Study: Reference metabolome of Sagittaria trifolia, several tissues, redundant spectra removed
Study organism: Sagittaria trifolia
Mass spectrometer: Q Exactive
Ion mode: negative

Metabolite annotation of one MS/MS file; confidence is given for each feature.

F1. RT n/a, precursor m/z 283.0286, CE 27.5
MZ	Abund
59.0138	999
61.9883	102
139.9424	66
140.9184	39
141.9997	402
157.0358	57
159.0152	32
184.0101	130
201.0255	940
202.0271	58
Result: Unassigned.

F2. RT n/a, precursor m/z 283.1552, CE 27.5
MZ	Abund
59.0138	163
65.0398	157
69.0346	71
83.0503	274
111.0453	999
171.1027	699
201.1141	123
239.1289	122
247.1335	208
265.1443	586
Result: Ion formula C15H23O5-; adduct and structure open. (p = 1.00).
Assigned peaks: 265.1443 = C15H21O4- (H2O lost) | 247.1335 = C15H19O3- (2 H2O lost) | 239.1289 = C13H19O4- (C2H4O lost) | 201.1141 = C10H17O4- (C5H6O lost) | 171.1027 = C9H15O3- | 111.0453 = C6H7O2- | 83.0503 = C5H7O- | 69.0346 = C4H5O- | 65.0398 = C5H5- | 59.0138 = C2H3O2-

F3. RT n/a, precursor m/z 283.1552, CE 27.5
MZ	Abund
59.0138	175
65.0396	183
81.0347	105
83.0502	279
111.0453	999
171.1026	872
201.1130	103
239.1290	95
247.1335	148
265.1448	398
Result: Ion formula C15H23O5-; adduct and structure open. (p = 1.00).
Assigned peaks: 265.1448 = C15H21O4- (H2O lost) | 247.1335 = C15H19O3- (2 H2O lost) | 239.1290 = C13H19O4- (C2H4O lost) | 201.1130 = C10H17O4- (C5H6O lost) | 171.1026 = C9H15O3- | 111.0453 = C6H7O2- | 83.0502 = C5H7O- | 81.0347 = C5H5O- | 65.0396 = C5H5- | 59.0138 = C2H3O2-

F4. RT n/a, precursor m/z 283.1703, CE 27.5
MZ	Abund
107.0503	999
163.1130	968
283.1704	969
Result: Ion C19H23O2-, likely [M-H]- of C19H24O2; structure open. Class: Benzene and substituted derivatives. (p = 0.99).
Assigned peaks: 283.1704 = C19H23O2- precursor | 163.1130 = C11H15O- | 107.0503 = C7H7O-
Structure candidates for C19H24O2 [M-H]-, most likely first: Cc1ccc(O)c(Cc2cc(C)cc(C(C)(C)C)c2O)c1 47% | none of these 53%

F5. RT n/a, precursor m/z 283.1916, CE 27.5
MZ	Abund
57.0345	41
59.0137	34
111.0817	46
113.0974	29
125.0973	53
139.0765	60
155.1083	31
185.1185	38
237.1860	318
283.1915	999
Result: Ion formula C16H27O4-; adduct and structure open. (p = 0.99).
Assigned peaks: 283.1915 = C16H27O4- precursor | 237.1860 = C15H25O2- (CH2O2 lost) | 185.1185 = C10H17O3- (C6H10O lost) | 155.1083 = C9H15O2- | 139.0765 = C8H11O2- | 125.0973 = C8H13O- | 113.0974 = C7H13O- | 111.0817 = C7H11O- | 59.0137 = C2H3O2- | 57.0345 = C3H5O-

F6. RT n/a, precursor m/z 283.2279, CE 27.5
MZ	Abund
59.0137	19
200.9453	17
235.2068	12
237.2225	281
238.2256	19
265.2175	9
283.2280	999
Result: Ion formula C17H31O3-; adduct and structure open. Class: Fatty Acyls. (p = 1.00).
Assigned peaks: 283.2280 = C17H31O3- precursor | 237.2225 = C16H29O- (CH2O2 lost) | 235.2068 = C16H27O- (CH4O2 lost) | 59.0137 = C2H3O2-

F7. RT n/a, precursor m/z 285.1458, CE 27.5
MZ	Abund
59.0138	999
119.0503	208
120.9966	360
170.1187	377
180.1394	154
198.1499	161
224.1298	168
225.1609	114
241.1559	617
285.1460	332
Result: Ion formula probably C13H21N2O5-. Class: Carboxylic acids and derivatives. (p = 0.81).
Assigned peaks: 285.1460 = C13H21N2O5- precursor | 241.1559 = C12H21N2O3- (CO2 lost) | 224.1298 = C12H18NO3- (CH3NO2 lost) | 198.1499 = C11H20NO2- (C2HNO3 lost) | 180.1394 = C11H18NO- | 170.1187 = C9H16NO2- | 119.0503 = C8H7O- | 59.0138 = C2H3O2-

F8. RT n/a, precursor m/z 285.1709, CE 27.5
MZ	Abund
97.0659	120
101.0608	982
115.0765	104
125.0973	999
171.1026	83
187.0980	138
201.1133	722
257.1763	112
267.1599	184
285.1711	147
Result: Ion C15H25O5-, likely [M-H]- of C15H26O5; structure open. (p = 0.98).
Assigned peaks: 285.1711 = C15H25O5- precursor | 267.1599 = C15H23O4- (H2O lost) | 257.1763 = C14H25O4- (CO lost) | 201.1133 = C10H17O4- (C5H8O lost) | 187.0980 = C9H15O4- (C6H10O lost) | 171.1026 = C9H15O3- | 125.0973 = C8H13O- | 115.0765 = C6H11O2- | 101.0608 = C5H9O2- | 97.0659 = C6H9O-

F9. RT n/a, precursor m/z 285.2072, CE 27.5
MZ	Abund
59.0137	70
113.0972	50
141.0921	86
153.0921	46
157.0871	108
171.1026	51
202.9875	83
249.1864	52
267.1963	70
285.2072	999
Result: Ion formula C16H29O4-; adduct and structure open. (p = 0.99).
Assigned peaks: 285.2072 = C16H29O4- precursor | 267.1963 = C16H27O3- (H2O lost) | 249.1864 = C16H25O2- (2 H2O lost) | 171.1026 = C9H15O3- | 157.0871 = C8H13O3- | 153.0921 = C9H13O2- | 141.0921 = C8H13O2- | 113.0972 = C7H13O- | 59.0137 = C2H3O2-

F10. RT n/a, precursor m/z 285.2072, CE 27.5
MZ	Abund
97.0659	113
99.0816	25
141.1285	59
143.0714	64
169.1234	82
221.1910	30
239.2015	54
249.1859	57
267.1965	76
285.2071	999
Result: Ion formula C16H29O4-; adduct and structure open. (p = 1.00).
Assigned peaks: 285.2071 = C16H29O4- precursor | 267.1965 = C16H27O3- (H2O lost) | 249.1859 = C16H25O2- (2 H2O lost) | 239.2015 = C15H27O2- (CH2O2 lost) | 221.1910 = C15H25O- (CH2O2 + H2O lost) | 169.1234 = C10H17O2- | 143.0714 = C7H11O3- | 141.1285 = C9H17O- | 99.0816 = C6H11O- | 97.0659 = C6H9O-

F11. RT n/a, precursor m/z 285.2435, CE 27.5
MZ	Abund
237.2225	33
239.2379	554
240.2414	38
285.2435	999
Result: Ion formula C17H33O3-; adduct and structure open. (p = 1.00).
Assigned peaks: 285.2435 = C17H33O3- precursor | 239.2379 = C16H31O- (CH2O2 lost) | 237.2225 = C16H29O- (CH4O2 lost)

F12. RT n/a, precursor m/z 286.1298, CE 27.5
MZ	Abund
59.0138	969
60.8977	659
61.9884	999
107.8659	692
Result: Ion formula C13H20NO6-; adduct and structure open. (p = 0.96).
Assigned peaks: 59.0138 = C2H3O2-

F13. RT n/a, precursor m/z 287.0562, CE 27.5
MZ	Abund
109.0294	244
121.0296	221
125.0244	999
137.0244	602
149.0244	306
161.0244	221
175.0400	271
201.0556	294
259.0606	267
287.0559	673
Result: Level 3: related to the [M-H]- ion of 2-(3,4-dihydroxyphenyl)-3,5,7-trihydroxy-2,3-dihydrochromen-4-one, O=C1C(O)c2c(O)cc(O)cc2OC1c1ccc(O)c(O)c1, with -O (-15.9949 Da). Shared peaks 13, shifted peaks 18. Ion C15H11O6-, neutral C15H12O6. The link is tentative.
Assigned peaks: 287.0559 = C15H11O6- precursor | 259.0606 = C14H11O5- (CO lost) | 201.0556 = C12H9O3- (C3H2O3 lost) | 175.0400 = C10H7O3- | 161.0244 = C9H5O3- | 149.0244 = C8H5O3- | 137.0244 = C7H5O3- | 125.0244 = C6H5O3- | 121.0296 = C7H5O2- | 109.0294 = C6H5O2-

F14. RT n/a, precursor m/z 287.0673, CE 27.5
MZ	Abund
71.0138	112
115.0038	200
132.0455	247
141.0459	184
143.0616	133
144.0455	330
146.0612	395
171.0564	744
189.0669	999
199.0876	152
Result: Ion C14H11N2O5-, likely [M-H]- of C14H12N2O5; structure open. (p = 0.92).
Assigned peaks: 199.0876 = C12H11N2O- (C2O4 lost) | 189.0669 = C10H9N2O2- (C4H2O3 lost) | 171.0564 = C10H7N2O- | 146.0612 = C9H8NO- | 144.0455 = C9H6NO- | 143.0616 = C9H7N2- | 141.0459 = C9H5N2- | 132.0455 = C8H6NO- | 115.0038 = C4H3O4- | 71.0138 = C3H3O2-

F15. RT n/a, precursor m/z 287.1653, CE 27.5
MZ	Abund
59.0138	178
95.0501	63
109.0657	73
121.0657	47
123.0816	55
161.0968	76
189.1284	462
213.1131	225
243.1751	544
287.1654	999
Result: Ion C18H23O3-, likely [M-H]- of C18H24O3; structure open. (p = 0.96).
Assigned peaks: 287.1654 = C18H23O3- precursor | 243.1751 = C17H23O- (CO2 lost) | 189.1284 = C13H17O- (C5H6O2 lost) | 161.0968 = C11H13O- | 123.0816 = C8H11O- | 121.0657 = C8H9O- | 109.0657 = C7H9O- | 95.0501 = C6H7O- | 59.0138 = C2H3O2-
Structure candidates for C18H24O3 [M-H]-, most likely first: CCC=CCC1C(=O)C=CC1C=C=CCCCCC(=O)O 30% | none of these 70%

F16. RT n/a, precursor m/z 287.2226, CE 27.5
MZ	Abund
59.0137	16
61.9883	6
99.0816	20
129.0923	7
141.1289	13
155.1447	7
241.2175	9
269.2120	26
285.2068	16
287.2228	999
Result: Ion formula C16H31O4-; adduct and structure open. Class: Fatty Acyls. (p = 1.00).
Assigned peaks: 287.2228 = C16H31O4- precursor | 269.2120 = C16H29O3- (H2O lost) | 241.2175 = C15H29O2- (CH2O2 lost) | 155.1447 = C10H19O- | 141.1289 = C9H17O- | 129.0923 = C7H13O2- | 99.0816 = C6H11O- | 59.0137 = C2H3O2-

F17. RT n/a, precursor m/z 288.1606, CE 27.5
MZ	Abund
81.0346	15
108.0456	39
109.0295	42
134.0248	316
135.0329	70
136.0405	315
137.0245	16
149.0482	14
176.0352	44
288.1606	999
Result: Ion formula C17H22NO3-; adduct and structure open. (p = 1.00).
Assigned peaks: 288.1606 = C17H22NO3- precursor | 176.0352 = C9H6NO3- | 137.0245 = C7H5O3- | 136.0405 = C7H6NO2- | 135.0329 = C7H5NO2-• | 134.0248 = C7H4NO2- | 109.0295 = C6H5O2- | 108.0456 = C6H6NO- | 81.0346 = C5H5O-

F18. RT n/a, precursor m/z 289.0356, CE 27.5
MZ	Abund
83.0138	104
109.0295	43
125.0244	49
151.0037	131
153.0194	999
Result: Ion C14H9O7-, likely [M-H]- of C14H10O7; structure open. (p = 0.99).
Assigned peaks: 153.0194 = C7H5O4- | 125.0244 = C6H5O3- | 109.0295 = C6H5O2- | 83.0138 = C4H3O2-
Structure candidates for C14H10O7 [M-H]-, most likely first: O=Cc1c(O)cc(O)cc1OC(=O)c1ccc(O)c(O)c1 (in silico) 17% | none of these 83%

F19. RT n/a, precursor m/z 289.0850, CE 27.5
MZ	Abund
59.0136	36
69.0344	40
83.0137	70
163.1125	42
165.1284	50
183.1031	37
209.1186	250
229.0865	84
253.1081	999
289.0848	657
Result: Ion formula C13H18ClO5-; adduct and structure open. (p = 0.94).
Assigned peaks: 289.0848 = C13H18ClO5- precursor | 253.1081 = C13H17O5- (HCl lost) | 209.1186 = C12H17O3- (CHClO2 lost) | 165.1284 = C11H17O- | 163.1125 = C11H15O- | 83.0137 = C4H3O2- | 69.0344 = C4H5O-

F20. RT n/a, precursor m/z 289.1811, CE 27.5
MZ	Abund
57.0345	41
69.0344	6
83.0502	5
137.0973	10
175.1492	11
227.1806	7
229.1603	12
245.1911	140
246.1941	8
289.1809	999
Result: Ion formula C18H25O3-; adduct and structure open. (p = 1.00).
Assigned peaks: 289.1809 = C18H25O3- precursor | 245.1911 = C17H25O- (CO2 lost) | 229.1603 = C16H21O- (C2H4O2 lost) | 227.1806 = C17H23- (CH2O3 lost) | 175.1492 = C13H19- | 137.0973 = C9H13O- | 69.0344 = C4H5O- | 57.0345 = C3H5O-

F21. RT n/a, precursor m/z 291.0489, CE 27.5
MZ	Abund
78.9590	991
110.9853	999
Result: Ion C7H16O10P-, likely [M-H]- of C7H17O10P; structure open. Class: Organic phosphoric acids and derivatives. (p = 0.97).
Assigned peaks: 110.9853 = CH4O4P- | 78.9590 = O3P-
Structure candidates for C7H17O10P [M-H]-, most likely first: COP(=O)(O)OC(O)C(O)C(O)C(O)C(O)CO (in silico) 15% | none of these 85%

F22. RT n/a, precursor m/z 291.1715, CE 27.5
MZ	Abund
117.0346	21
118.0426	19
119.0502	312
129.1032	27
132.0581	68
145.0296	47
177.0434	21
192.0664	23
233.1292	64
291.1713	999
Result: Ion C16H23N2O3-, likely [M-H]- of C16H24N2O3; structure open. (p = 0.99).
Assigned peaks: 291.1713 = C16H23N2O3- precursor | 233.1292 = C13H17N2O2- (C3H6O lost) | 192.0664 = C10H10NO3- (C6H13N lost) | 145.0296 = C9H5O2- | 132.0581 = C9H8O-• | 129.1032 = C6H13N2O- | 119.0502 = C8H7O- | 117.0346 = C8H5O-

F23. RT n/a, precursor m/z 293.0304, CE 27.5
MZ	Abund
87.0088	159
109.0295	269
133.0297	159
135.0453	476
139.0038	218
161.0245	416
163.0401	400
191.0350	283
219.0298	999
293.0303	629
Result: Ion C13H9O8-, likely [M-H]- of C13H10O8; structure open. (p = 1.00).
Assigned peaks: 293.0303 = C13H9O8- precursor | 219.0298 = C11H7O5- (C2H2O3 lost) | 191.0350 = C10H7O4- | 163.0401 = C9H7O3- | 161.0245 = C9H5O3- | 133.0297 = C8H5O2- | 109.0295 = C6H5O2- | 87.0088 = C3H3O3-
Structure candidates for C13H10O8 [M-H]-, most likely first: O=C1OC2(C=Cc3ccc(O)c(O)c3)C=C(O)C1(O)OO2 35% | none of these 65%

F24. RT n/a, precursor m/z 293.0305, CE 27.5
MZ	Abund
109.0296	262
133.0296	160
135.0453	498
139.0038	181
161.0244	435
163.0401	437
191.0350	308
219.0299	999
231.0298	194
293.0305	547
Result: Ion C13H9O8-, likely [M-H]- of C13H10O8; structure open. (p = 1.00).
Assigned peaks: 293.0305 = C13H9O8- precursor | 231.0298 = C12H7O5- (CH2O3 lost) | 219.0299 = C11H7O5- (C2H2O3 lost) | 191.0350 = C10H7O4- | 163.0401 = C9H7O3- | 161.0244 = C9H5O3- | 133.0296 = C8H5O2- | 109.0296 = C6H5O2-
Structure candidates for C13H10O8 [M-H]-, most likely first: O=C1OC2(C=Cc3ccc(O)c(O)c3)C=C(O)C1(O)OO2 35% | none of these 65%

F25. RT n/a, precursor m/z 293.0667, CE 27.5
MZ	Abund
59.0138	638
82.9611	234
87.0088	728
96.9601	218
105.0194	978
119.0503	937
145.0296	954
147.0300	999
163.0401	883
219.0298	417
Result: Ion formula C14H13O7-; adduct and structure open. Class: Cinnamic acids and derivatives. (p = 1.00).
Assigned peaks: 219.0298 = C11H7O5- (C3H6O2 lost) | 163.0401 = C9H7O3- | 147.0300 = C5H7O5- | 145.0296 = C9H5O2- | 119.0503 = C8H7O- | 105.0194 = C3H5O4- | 87.0088 = C3H3O3- | 59.0138 = C2H3O2-

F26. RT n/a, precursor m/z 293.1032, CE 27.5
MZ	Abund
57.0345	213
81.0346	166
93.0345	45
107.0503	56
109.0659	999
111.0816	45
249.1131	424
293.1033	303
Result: Ion C15H17O6-, likely [M-H]- of C15H18O6; structure open. (p = 0.99).
Assigned peaks: 293.1033 = C15H17O6- precursor | 249.1131 = C14H17O4- (CO2 lost) | 111.0816 = C7H11O- | 109.0659 = C7H9O- | 107.0503 = C7H7O- | 93.0345 = C6H5O- | 81.0346 = C5H5O- | 57.0345 = C3H5O-

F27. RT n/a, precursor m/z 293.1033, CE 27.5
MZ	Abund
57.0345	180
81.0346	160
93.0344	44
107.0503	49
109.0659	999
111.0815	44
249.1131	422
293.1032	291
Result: Ion C15H17O6-, likely [M-H]- of C15H18O6; structure open. (p = 0.99).
Assigned peaks: 293.1032 = C15H17O6- precursor | 249.1131 = C14H17O4- (CO2 lost) | 111.0815 = C7H11O- | 109.0659 = C7H9O- | 107.0503 = C7H7O- | 93.0344 = C6H5O- | 81.0346 = C5H5O- | 57.0345 = C3H5O-

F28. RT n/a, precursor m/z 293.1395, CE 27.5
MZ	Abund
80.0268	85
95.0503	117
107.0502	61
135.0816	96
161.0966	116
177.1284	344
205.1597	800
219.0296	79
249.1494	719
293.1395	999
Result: Ion C16H21O5-, likely [M-H]- of C16H22O5; structure open. (p = 0.99).
Assigned peaks: 293.1395 = C16H21O5- precursor | 249.1494 = C15H21O3- (CO2 lost) | 205.1597 = C14H21O- (C2O4 lost) | 177.1284 = C12H17O- | 161.0966 = C11H13O- | 135.0816 = C9H11O- | 107.0502 = C7H7O- | 95.0503 = C6H7O- | 80.0268 = C5H4O-•

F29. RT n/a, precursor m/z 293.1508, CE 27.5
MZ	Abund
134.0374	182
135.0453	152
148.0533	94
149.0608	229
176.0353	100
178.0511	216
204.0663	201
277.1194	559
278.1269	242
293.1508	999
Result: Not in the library, but it fragments like N-(4-acetamidobutyl)-3-(4-hydroxy-3-methoxyphenyl)prop-2-enamide (COc1cc(C=CC(=O)NCCCCNC(C)=O)ccc1O) offset by -12.0000 = -C. 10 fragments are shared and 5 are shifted. Ion C15H21N2O4-, neutral C15H22N2O4. The scaffold is a hypothesis.
Assigned peaks: 293.1508 = C15H21N2O4- precursor | 278.1269 = C14H18N2O4-• | 277.1194 = C14H17N2O4- (CH4 lost) | 204.0663 = C11H10NO3- (C4H11NO lost) | 178.0511 = C9H8NO3- | 176.0353 = C9H6NO3- | 149.0608 = C9H9O2- | 148.0533 = C9H8O2-• | 135.0453 = C8H7O2- | 134.0374 = C8H6O2-•

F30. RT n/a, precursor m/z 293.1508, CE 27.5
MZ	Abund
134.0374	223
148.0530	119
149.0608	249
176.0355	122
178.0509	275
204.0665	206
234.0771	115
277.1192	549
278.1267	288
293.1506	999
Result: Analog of N-(4-acetamidobutyl)-3-(4-hydroxy-3-methoxyphenyl)prop-2-enamide (COc1cc(C=CC(=O)NCCCCNC(C)=O)ccc1O); mass difference -12.0000, -C. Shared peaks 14, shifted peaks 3. Likely C15H22N2O4, observed as [M-H]-. The formula is firmer than the structure.
Assigned peaks: 293.1506 = C15H21N2O4- precursor | 278.1267 = C14H18N2O4-• | 277.1192 = C14H17N2O4- (CH4 lost) | 204.0665 = C11H10NO3- (C4H11NO lost) | 178.0509 = C9H8NO3- | 176.0355 = C9H6NO3- | 149.0608 = C9H9O2- | 148.0530 = C9H8O2-• | 134.0374 = C8H6O2-•
